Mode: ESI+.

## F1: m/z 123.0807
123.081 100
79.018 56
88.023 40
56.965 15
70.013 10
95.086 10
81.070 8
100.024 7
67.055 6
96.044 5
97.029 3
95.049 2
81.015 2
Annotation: Ion C8H11O+, likely [M+H]+ of C8H10O; structure open. RT = 2.9 min.
Annotated peaks: m/z 67.055 C5H7+ | m/z 79.018 C5H3O+ | m/z 81.070 C6H9+ | m/z 95.049 C6H7O+ | m/z 95.086 C7H11+ | m/z 123.081 C8H11O+ precursor

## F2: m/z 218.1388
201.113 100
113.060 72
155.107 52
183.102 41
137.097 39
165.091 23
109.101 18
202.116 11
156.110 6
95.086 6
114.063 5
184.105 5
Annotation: The ion is C10H20NO4+. RT = 2.8 min.
Annotated peaks: m/z 95.086 C7H11+ | m/z 109.101 C8H13+ | m/z 113.060 C6H9O2+ | m/z 137.097 C9H13O+ | m/z 155.107 C9H15O2+ | m/z 165.091 C10H13O2+ | m/z 183.102 C10H15O3+ | m/z 201.113 C10H17O4+

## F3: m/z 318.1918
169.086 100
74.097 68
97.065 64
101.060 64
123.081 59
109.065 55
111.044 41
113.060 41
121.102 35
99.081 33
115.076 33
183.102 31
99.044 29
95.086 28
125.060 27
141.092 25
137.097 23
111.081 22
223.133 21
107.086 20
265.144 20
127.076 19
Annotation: The ion is C15H28NO6+. RT = 2.9 min.
Annotated peaks: m/z 95.086 C7H11+ | m/z 97.065 C6H9O+ | m/z 99.044 C5H7O2+ | m/z 99.081 C6H11O+ | m/z 101.060 C5H9O2+ | m/z 107.086 C8H11+ | m/z 109.065 C7H9O+ | m/z 111.044 C6H7O2+ | m/z 111.081 C7H11O+ | m/z 113.060 C6H9O2+ | m/z 115.076 C6H11O2+ | m/z 121.102 C9H13+ | m/z 123.081 C8H11O+ | m/z 125.060 C7H9O2+ | m/z 127.076 C7H11O2+ | m/z 137.097 C9H13O+ | m/z 141.092 C8H13O2+ | m/z 169.086 C9H13O3+ | m/z 183.102 C10H15O3+ | m/z 223.133 C13H19O3+ | m/z 265.144 C15H21O4+

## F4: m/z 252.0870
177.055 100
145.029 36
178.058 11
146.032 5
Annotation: The ion is C12H14NO5+. RT = 2.4 min.
Annotated peaks: m/z 145.029 C9H5O2+ | m/z 177.055 C10H9O3+

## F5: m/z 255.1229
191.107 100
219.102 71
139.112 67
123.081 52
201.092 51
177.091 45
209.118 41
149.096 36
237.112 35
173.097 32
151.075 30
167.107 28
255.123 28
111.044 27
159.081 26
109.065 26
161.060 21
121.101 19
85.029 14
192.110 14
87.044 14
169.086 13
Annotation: The ion is C13H19O5+. RT = 2.7 min.
Annotated peaks: m/z 85.029 C4H5O2+ | m/z 87.044 C4H7O2+ | m/z 109.065 C7H9O+ | m/z 111.044 C6H7O2+ | m/z 121.101 C9H13+ | m/z 123.081 C8H11O+ | m/z 139.112 C9H15O+ | m/z 149.096 C10H13O+ | m/z 151.075 C9H11O2+ | m/z 159.081 C11H11O+ | m/z 161.060 C10H9O2+ | m/z 167.107 C10H15O2+ | m/z 169.086 C9H13O3+ | m/z 173.097 C12H13O+ | m/z 177.091 C11H13O2+ | m/z 191.107 C12H15O2+ | m/z 201.092 C13H13O2+ | m/z 209.118 C12H17O3+ | m/z 219.102 C13H15O3+ | m/z 237.112 C13H17O4+ | m/z 255.123 C13H19O5+ precursor

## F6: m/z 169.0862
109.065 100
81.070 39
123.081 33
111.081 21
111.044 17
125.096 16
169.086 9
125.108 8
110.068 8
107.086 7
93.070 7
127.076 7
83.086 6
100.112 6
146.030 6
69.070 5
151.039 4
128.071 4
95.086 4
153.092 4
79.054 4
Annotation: The ion is C9H13O3+. RT = 2.4 min.
Annotated peaks: m/z 69.070 C5H9+ | m/z 79.054 C6H7+ | m/z 81.070 C6H9+ | m/z 83.086 C6H11+ | m/z 93.070 C7H9+ | m/z 95.086 C7H11+ | m/z 107.086 C8H11+ | m/z 109.065 C7H9O+ | m/z 111.044 C6H7O2+ | m/z 111.081 C7H11O+ | m/z 123.081 C8H11O+ | m/z 125.096 C8H13O+ | m/z 127.076 C7H11O2+ | m/z 169.086 C9H13O3+ precursor

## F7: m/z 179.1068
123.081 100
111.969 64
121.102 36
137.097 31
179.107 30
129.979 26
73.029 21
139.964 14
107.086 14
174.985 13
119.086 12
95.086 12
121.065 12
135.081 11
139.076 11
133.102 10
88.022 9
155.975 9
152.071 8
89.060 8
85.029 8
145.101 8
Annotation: The ion is C11H15O2+. RT = 2.5 min.
Annotated peaks: m/z 73.029 C3H5O2+ | m/z 85.029 C4H5O2+ | m/z 95.086 C7H11+ | m/z 107.086 C8H11+ | m/z 119.086 C9H11+ | m/z 121.065 C8H9O+ | m/z 121.102 C9H13+ | m/z 123.081 C8H11O+ | m/z 133.102 C10H13+ | m/z 135.081 C9H11O+ | m/z 137.097 C9H13O+ | m/z 139.076 C8H11O2+ | m/z 179.107 C11H15O2+ precursor

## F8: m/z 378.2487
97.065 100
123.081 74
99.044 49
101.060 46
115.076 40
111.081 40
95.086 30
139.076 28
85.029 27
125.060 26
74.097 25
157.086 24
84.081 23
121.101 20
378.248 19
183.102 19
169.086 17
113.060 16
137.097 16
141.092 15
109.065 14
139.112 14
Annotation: The ion is C18H36NO7+. RT = 2.8 min.
Annotated peaks: m/z 85.029 C4H5O2+ | m/z 95.086 C7H11+ | m/z 97.065 C6H9O+ | m/z 99.044 C5H7O2+ | m/z 101.060 C5H9O2+ | m/z 109.065 C7H9O+ | m/z 111.081 C7H11O+ | m/z 113.060 C6H9O2+ | m/z 115.076 C6H11O2+ | m/z 121.101 C9H13+ | m/z 123.081 C8H11O+ | m/z 125.060 C7H9O2+ | m/z 137.097 C9H13O+ | m/z 139.076 C8H11O2+ | m/z 139.112 C9H15O+ | m/z 141.092 C8H13O2+ | m/z 157.086 C8H13O3+ | m/z 169.086 C9H13O3+ | m/z 183.102 C10H15O3+ | m/z 378.248 C18H36NO7+ precursor

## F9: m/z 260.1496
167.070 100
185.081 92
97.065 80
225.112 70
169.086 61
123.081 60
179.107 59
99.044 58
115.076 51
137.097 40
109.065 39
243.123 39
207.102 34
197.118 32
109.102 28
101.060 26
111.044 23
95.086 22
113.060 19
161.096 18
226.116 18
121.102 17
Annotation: The ion is C12H22NO5+. RT = 2.5 min.
Annotated peaks: m/z 95.086 C7H11+ | m/z 97.065 C6H9O+ | m/z 99.044 C5H7O2+ | m/z 101.060 C5H9O2+ | m/z 109.065 C7H9O+ | m/z 109.102 C8H13+ | m/z 111.044 C6H7O2+ | m/z 113.060 C6H9O2+ | m/z 115.076 C6H11O2+ | m/z 121.102 C9H13+ | m/z 123.081 C8H11O+ | m/z 137.097 C9H13O+ | m/z 161.096 C11H13O+ | m/z 167.070 C9H11O3+ | m/z 169.086 C9H13O3+ | m/z 179.107 C11H15O2+ | m/z 185.081 C9H13O4+ | m/z 197.118 C11H17O3+ | m/z 207.102 C12H15O3+ | m/z 225.112 C12H17O4+ | m/z 243.123 C12H19O5+

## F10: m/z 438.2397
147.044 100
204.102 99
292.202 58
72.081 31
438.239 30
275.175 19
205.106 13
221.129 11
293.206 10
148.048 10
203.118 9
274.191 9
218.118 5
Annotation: C25H31N3O4, seen as [M+H]+. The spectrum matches Dicoumaroyl Spermidine, O=C(C=Cc1ccc(O)cc1)NCCCCNCCCNC(=O)C=Cc1ccc(O)cc1 (MSI level 2). RT = 2.8 min.
Annotated peaks: m/z 72.081 C4H10N+ | m/z 147.044 C9H7O2+ coumaroyl acylium | m/z 203.118 C12H15N2O+ | m/z 204.102 C12H14NO2+ | m/z 221.129 C12H17N2O2+ | m/z 274.191 C16H24N3O+ | m/z 275.175 C16H23N2O2+ | m/z 292.202 C16H26N3O2+ | m/z 438.239 C25H32N3O4+ precursor

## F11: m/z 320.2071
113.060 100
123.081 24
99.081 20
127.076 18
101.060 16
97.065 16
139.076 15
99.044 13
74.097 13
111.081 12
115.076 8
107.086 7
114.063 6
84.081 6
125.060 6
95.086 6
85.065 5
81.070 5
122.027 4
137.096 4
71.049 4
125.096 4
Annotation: Ion C15H30NO6+, likely [M+NH4]+ of C15H26O6; structure open. RT = 2.8 min.
Ranked candidates for C15H26O6 [M+NH4]+: CC1(C)OCC(C2OC(C)(C)OC2C2COC(C)(C)O2)O1: 0.21 | something else: 0.79
Annotated peaks: m/z 71.049 C4H7O+ | m/z 81.070 C6H9+ | m/z 85.065 C5H9O+ | m/z 95.086 C7H11+ | m/z 97.065 C6H9O+ | m/z 99.044 C5H7O2+ | m/z 99.081 C6H11O+ | m/z 101.060 C5H9O2+ | m/z 107.086 C8H11+ | m/z 111.081 C7H11O+ | m/z 113.060 C6H9O2+ | m/z 115.076 C6H11O2+ | m/z 123.081 C8H11O+ | m/z 125.060 C7H9O2+ | m/z 125.096 C8H13O+ | m/z 127.076 C7H11O2+ | m/z 137.096 C9H13O+ | m/z 139.076 C8H11O2+

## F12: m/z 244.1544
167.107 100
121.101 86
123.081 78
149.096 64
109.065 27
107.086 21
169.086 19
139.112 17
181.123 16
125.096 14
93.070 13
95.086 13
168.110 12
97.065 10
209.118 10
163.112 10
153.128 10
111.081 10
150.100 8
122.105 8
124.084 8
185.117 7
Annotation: The ion is C12H22NO4+. RT = 2.8 min.
Annotated peaks: m/z 93.070 C7H9+ | m/z 95.086 C7H11+ | m/z 97.065 C6H9O+ | m/z 107.086 C8H11+ | m/z 109.065 C7H9O+ | m/z 111.081 C7H11O+ | m/z 121.101 C9H13+ | m/z 123.081 C8H11O+ | m/z 125.096 C8H13O+ | m/z 139.112 C9H15O+ | m/z 149.096 C10H13O+ | m/z 153.128 C10H17O+ | m/z 163.112 C11H15O+ | m/z 167.107 C10H15O2+ | m/z 169.086 C9H13O3+ | m/z 181.123 C11H17O2+ | m/z 185.117 C10H17O3+ | m/z 209.118 C12H17O3+

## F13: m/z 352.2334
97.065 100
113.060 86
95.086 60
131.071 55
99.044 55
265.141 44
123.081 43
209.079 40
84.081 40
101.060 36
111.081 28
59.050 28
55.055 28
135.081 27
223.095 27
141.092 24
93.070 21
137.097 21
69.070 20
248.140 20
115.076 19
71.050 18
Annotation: The ion is C16H34NO7+. Class: Organooxygen compounds. RT = 2.7 min.
Annotated peaks: m/z 55.055 C4H7+ | m/z 59.050 C3H7O+ | m/z 69.070 C5H9+ | m/z 71.050 C4H7O+ | m/z 93.070 C7H9+ | m/z 95.086 C7H11+ | m/z 97.065 C6H9O+ | m/z 99.044 C5H7O2+ | m/z 101.060 C5H9O2+ | m/z 111.081 C7H11O+ | m/z 113.060 C6H9O2+ | m/z 115.076 C6H11O2+ | m/z 123.081 C8H11O+ | m/z 131.071 C6H11O3+ | m/z 135.081 C9H11O+ | m/z 137.097 C9H13O+ | m/z 141.092 C8H13O2+ | m/z 248.140 C15H20O3+•

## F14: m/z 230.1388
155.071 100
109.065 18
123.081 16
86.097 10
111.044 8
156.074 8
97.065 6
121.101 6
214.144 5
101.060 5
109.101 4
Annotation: The ion is C11H20NO4+. RT = 2.5 min.
Annotated peaks: m/z 97.065 C6H9O+ | m/z 101.060 C5H9O2+ | m/z 109.065 C7H9O+ | m/z 109.101 C8H13+ | m/z 111.044 C6H7O2+ | m/z 121.101 C9H13+ | m/z 123.081 C8H11O+ | m/z 155.071 C8H11O3+

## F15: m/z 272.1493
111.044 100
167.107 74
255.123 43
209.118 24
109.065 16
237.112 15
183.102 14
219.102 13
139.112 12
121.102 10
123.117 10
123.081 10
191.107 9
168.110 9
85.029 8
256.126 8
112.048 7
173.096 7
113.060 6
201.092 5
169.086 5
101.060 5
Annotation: Ion C13H22NO5+, likely [M+NH4]+ of C13H18O5; structure open. RT = 2.7 min.
Annotated peaks: m/z 85.029 C4H5O2+ | m/z 101.060 C5H9O2+ | m/z 109.065 C7H9O+ | m/z 111.044 C6H7O2+ | m/z 113.060 C6H9O2+ | m/z 121.102 C9H13+ | m/z 123.081 C8H11O+ | m/z 123.117 C9H15+ | m/z 139.112 C9H15O+ | m/z 167.107 C10H15O2+ | m/z 169.086 C9H13O3+ | m/z 173.096 C12H13O+ | m/z 183.102 C10H15O3+ | m/z 191.107 C12H15O2+ | m/z 201.092 C13H13O2+ | m/z 209.118 C12H17O3+ | m/z 219.102 C13H15O3+ | m/z 237.112 C13H17O4+ | m/z 255.123 C13H19O5+

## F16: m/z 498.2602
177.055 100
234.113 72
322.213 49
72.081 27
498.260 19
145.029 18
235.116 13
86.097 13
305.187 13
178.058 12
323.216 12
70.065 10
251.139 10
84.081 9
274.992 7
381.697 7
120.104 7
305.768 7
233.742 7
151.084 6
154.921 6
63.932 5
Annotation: Ion C27H36N3O6+, likely [M+H]+ of C27H35N3O6; structure open. RT = 2.9 min.
Ranked candidates for C27H35N3O6 [M+H]+: COc1cc(C=CC(=O)NCCCN(CCCCN)C(=O)C=Cc2ccc(O)c(OC)c2)ccc1O: 0.29 | Di-feruloyl-spermidine, COc1cc(C=CC(=O)NCCCCNCCCNC(=O)C=Cc2ccc(O)c(OC)c2)ccc1O: 0.17 | COc1cc(C=CC(=O)NCCCCN(CCCN)C(=O)C=Cc2ccc(O)c(OC)c2)ccc1O: 0.05 | something else: 0.49
Annotated peaks: m/z 70.065 C4H8N+ | m/z 72.081 C4H10N+ | m/z 84.081 C5H10N+ | m/z 86.097 C5H12N+ | m/z 145.029 C9H5O2+ | m/z 177.055 C10H9O3+ | m/z 234.113 C13H16NO3+ | m/z 251.139 C13H19N2O3+ | m/z 305.187 C17H25N2O3+ | m/z 322.213 C17H28N3O3+ | m/z 498.260 C27H36N3O6+ precursor

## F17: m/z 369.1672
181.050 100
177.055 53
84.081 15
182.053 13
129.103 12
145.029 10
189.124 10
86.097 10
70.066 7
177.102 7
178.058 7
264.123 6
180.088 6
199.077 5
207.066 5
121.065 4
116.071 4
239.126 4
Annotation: Ion C17H25N2O7+, likely [M+H]+ of C17H24N2O7; structure open. RT = 2.6 min.
Ranked candidates for C17H24N2O7 [M+H]+: COc1cc(C(=O)NCCCCC(NC(C)=O)C(=O)O)cc(OC)c1O (in silico): 0.21 | something else: 0.79
Annotated peaks: m/z 70.066 C4H8N+ | m/z 84.081 C5H10N+ | m/z 86.097 C5H12N+ | m/z 116.071 C5H10NO2+ | m/z 121.065 C8H9O+ | m/z 129.103 C6H13N2O+ | m/z 145.029 C9H5O2+ | m/z 177.055 C10H9O3+ | m/z 177.102 C10H13N2O+ | m/z 181.050 C9H9O4+ | m/z 189.124 C8H17N2O3+ | m/z 207.066 C11H11O4+ | m/z 264.123 C14H18NO4+

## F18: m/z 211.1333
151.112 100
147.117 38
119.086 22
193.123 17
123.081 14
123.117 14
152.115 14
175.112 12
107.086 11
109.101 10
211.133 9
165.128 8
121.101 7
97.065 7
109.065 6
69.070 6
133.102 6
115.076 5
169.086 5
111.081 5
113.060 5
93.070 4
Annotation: The ion is C12H19O3+. RT = 2.7 min.
Annotated peaks: m/z 69.070 C5H9+ | m/z 93.070 C7H9+ | m/z 97.065 C6H9O+ | m/z 107.086 C8H11+ | m/z 109.065 C7H9O+ | m/z 109.101 C8H13+ | m/z 111.081 C7H11O+ | m/z 113.060 C6H9O2+ | m/z 115.076 C6H11O2+ | m/z 119.086 C9H11+ | m/z 121.101 C9H13+ | m/z 123.081 C8H11O+ | m/z 123.117 C9H15+ | m/z 133.102 C10H13+ | m/z 147.117 C11H15+ | m/z 151.112 C10H15O+ | m/z 165.128 C11H17O+ | m/z 169.086 C9H13O3+ | m/z 175.112 C12H15O+ | m/z 193.123 C12H17O2+ | m/z 211.133 C12H19O3+ precursor

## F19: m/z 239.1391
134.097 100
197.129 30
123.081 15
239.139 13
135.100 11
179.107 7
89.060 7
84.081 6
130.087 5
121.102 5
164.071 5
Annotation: Tentative composition C12H19N2O3+. RT = 2.9 min.
Annotated peaks: m/z 84.081 C5H10N+ | m/z 121.102 C9H13+ | m/z 123.081 C8H11O+ | m/z 130.087 C6H12NO2+ | m/z 134.097 C9H12N+ | m/z 164.071 C9H10NO2+ | m/z 179.107 C11H15O2+ | m/z 197.129 C10H17N2O2+ | m/z 239.139 C12H19N2O3+ precursor

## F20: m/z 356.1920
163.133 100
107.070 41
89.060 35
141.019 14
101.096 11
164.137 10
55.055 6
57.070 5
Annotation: Ion C14H30NO9+, likely [M+NH4]+ of C14H26O9; structure open. RT = 2.7 min.
Ranked candidates for C14H26O9 [M+NH4]+: CCCCOCCOCCOC1OC(C(=O)O)C(O)C(O)C1O (in silico): 0.22 | something else: 0.78
Annotated peaks: m/z 55.055 C4H7+ | m/z 57.070 C4H9+ | m/z 89.060 C4H9O2+ | m/z 101.096 C6H13O+ | m/z 107.070 C4H11O3+ | m/z 141.019 C6H5O4+ | m/z 163.133 C8H19O3+

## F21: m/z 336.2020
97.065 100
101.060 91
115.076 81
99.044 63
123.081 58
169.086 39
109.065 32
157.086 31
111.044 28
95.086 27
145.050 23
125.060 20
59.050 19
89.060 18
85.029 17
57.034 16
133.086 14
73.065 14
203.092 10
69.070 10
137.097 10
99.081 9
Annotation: The ion is C15H30NO7+. RT = 2.8 min.
Annotated peaks: m/z 57.034 C3H5O+ | m/z 59.050 C3H7O+ | m/z 69.070 C5H9+ | m/z 73.065 C4H9O+ | m/z 85.029 C4H5O2+ | m/z 89.060 C4H9O2+ | m/z 95.086 C7H11+ | m/z 97.065 C6H9O+ | m/z 99.044 C5H7O2+ | m/z 99.081 C6H11O+ | m/z 101.060 C5H9O2+ | m/z 109.065 C7H9O+ | m/z 111.044 C6H7O2+ | m/z 115.076 C6H11O2+ | m/z 123.081 C8H11O+ | m/z 125.060 C7H9O2+ | m/z 133.086 C6H13O3+ | m/z 137.097 C9H13O+ | m/z 145.050 C6H9O4+ | m/z 157.086 C8H13O3+ | m/z 169.086 C9H13O3+ | m/z 203.092 C9H15O5+

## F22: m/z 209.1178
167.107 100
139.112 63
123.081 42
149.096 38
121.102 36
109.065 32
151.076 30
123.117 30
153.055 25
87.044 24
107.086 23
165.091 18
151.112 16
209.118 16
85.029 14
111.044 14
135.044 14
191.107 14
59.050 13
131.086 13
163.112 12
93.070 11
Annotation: The ion is C12H17O3+. RT = 2.5 min.
Annotated peaks: m/z 59.050 C3H7O+ | m/z 85.029 C4H5O2+ | m/z 87.044 C4H7O2+ | m/z 93.070 C7H9+ | m/z 107.086 C8H11+ | m/z 109.065 C7H9O+ | m/z 111.044 C6H7O2+ | m/z 121.102 C9H13+ | m/z 123.081 C8H11O+ | m/z 123.117 C9H15+ | m/z 131.086 C10H11+ | m/z 135.044 C8H7O2+ | m/z 139.112 C9H15O+ | m/z 149.096 C10H13O+ | m/z 151.076 C9H11O2+ | m/z 151.112 C10H15O+ | m/z 153.055 C8H9O3+ | m/z 163.112 C11H15O+ | m/z 165.091 C10H13O2+ | m/z 167.107 C10H15O2+ | m/z 191.107 C12H15O2+ | m/z 209.118 C12H17O3+ precursor

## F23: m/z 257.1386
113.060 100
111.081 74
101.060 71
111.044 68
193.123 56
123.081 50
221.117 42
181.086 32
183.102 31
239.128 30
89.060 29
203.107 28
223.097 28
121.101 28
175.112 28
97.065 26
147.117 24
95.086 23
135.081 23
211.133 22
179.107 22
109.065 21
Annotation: The ion is C13H21O5+. RT = 2.9 min.
Annotated peaks: m/z 89.060 C4H9O2+ | m/z 95.086 C7H11+ | m/z 97.065 C6H9O+ | m/z 101.060 C5H9O2+ | m/z 109.065 C7H9O+ | m/z 111.044 C6H7O2+ | m/z 111.081 C7H11O+ | m/z 113.060 C6H9O2+ | m/z 121.101 C9H13+ | m/z 123.081 C8H11O+ | m/z 135.081 C9H11O+ | m/z 147.117 C11H15+ | m/z 175.112 C12H15O+ | m/z 179.107 C11H15O2+ | m/z 181.086 C10H13O3+ | m/z 183.102 C10H15O3+ | m/z 193.123 C12H17O2+ | m/z 203.107 C13H15O2+ | m/z 211.133 C12H19O3+ | m/z 221.117 C13H17O3+ | m/z 223.097 C12H15O4+ | m/z 239.128 C13H19O4+

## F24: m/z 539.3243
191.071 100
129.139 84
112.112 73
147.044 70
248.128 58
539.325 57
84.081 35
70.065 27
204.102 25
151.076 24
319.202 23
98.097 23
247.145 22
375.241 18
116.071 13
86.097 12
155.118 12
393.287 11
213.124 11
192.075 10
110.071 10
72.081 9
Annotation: Ion C30H43N4O5+, likely [M+H]+ of C30H42N4O5; structure open. RT = 2.5 min.
Annotated peaks: m/z 70.065 C4H8N+ | m/z 72.081 C4H10N+ | m/z 84.081 C5H10N+ | m/z 86.097 C5H12N+ | m/z 98.097 C6H12N+ | m/z 110.071 C5H8N3+ | m/z 112.112 C7H14N+ | m/z 116.071 C5H10NO2+ | m/z 129.139 C7H17N2+ | m/z 147.044 C9H7O2+ | m/z 151.076 C9H11O2+ | m/z 155.118 C8H15N2O+ | m/z 191.071 C11H11O3+ | m/z 204.102 C12H14NO2+ | m/z 213.124 C10H17N2O3+ | m/z 247.145 C14H19N2O2+ | m/z 248.128 C14H18NO3+ | m/z 319.202 C18H27N2O3+ | m/z 393.287 C21H37N4O3+ | m/z 539.325 C30H43N4O5+ precursor

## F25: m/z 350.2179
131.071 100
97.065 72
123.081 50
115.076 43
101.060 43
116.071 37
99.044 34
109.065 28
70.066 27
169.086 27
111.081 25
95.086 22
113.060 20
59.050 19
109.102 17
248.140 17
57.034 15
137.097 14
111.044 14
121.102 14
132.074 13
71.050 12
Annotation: The ion is C16H32NO7+. RT = 2.7 min.
Annotated peaks: m/z 57.034 C3H5O+ | m/z 59.050 C3H7O+ | m/z 71.050 C4H7O+ | m/z 95.086 C7H11+ | m/z 97.065 C6H9O+ | m/z 99.044 C5H7O2+ | m/z 101.060 C5H9O2+ | m/z 109.065 C7H9O+ | m/z 109.102 C8H13+ | m/z 111.044 C6H7O2+ | m/z 111.081 C7H11O+ | m/z 113.060 C6H9O2+ | m/z 115.076 C6H11O2+ | m/z 121.102 C9H13+ | m/z 123.081 C8H11O+ | m/z 131.071 C6H11O3+ | m/z 137.097 C9H13O+ | m/z 169.086 C9H13O3+ | m/z 248.140 C15H20O3+•

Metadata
Species: Mus musculus
Acquired on: Q Exactive
Preparation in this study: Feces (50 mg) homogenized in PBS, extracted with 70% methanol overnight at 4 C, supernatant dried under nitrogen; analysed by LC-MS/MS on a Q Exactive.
Material: feces
Treatment: mono-colonized with Bacteroides ovatus
Project: Mono-Colonized GF Reporter Mice
Keywords: Germ-free, Mouse
MassIVE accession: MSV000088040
